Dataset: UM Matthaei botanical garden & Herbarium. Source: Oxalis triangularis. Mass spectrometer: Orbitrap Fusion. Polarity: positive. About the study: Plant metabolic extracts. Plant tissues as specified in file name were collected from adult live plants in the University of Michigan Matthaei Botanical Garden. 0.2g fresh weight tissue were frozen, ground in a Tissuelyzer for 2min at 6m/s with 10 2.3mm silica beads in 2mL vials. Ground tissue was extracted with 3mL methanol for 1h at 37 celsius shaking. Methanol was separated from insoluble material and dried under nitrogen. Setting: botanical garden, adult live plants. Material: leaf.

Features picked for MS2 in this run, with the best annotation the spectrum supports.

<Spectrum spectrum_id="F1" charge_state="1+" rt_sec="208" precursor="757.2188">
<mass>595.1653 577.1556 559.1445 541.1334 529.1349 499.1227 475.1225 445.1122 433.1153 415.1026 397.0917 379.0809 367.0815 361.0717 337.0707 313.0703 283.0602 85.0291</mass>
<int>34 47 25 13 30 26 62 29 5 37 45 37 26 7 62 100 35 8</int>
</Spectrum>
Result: Peaks explained: 577.1556 C27H29O14+, 397.0917 C21H17O8+, 337.0707 C19H13O6+, 313.0703 C17H13O6+. Ion formula C33H41O20+; adduct and structure open. Class: Flavonoids. (p = 1.00)

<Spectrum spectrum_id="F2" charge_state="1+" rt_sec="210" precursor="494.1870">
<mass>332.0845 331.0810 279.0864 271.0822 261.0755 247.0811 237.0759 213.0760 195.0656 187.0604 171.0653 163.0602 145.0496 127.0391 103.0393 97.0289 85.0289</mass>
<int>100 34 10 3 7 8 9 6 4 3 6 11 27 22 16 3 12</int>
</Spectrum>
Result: Fragments: 332.0845 C9H18NO12+, 331.0810 C17H15O7+, 145.0496 C6H9O4+. Ion formula C20H32NO13+; adduct and structure open. (p = 1.00)

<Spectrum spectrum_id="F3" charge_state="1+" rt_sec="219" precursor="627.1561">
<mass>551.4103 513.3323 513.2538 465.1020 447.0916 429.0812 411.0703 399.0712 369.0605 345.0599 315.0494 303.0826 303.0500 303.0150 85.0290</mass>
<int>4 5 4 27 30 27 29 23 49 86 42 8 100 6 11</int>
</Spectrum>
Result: Main product ions: 345.0599 C17H13O8+, 303.0500 C15H11O7+. Ion C27H31O17+, likely [M+H]+ of C27H30O17; structure open. Class: Flavonoids. (p = 0.88)
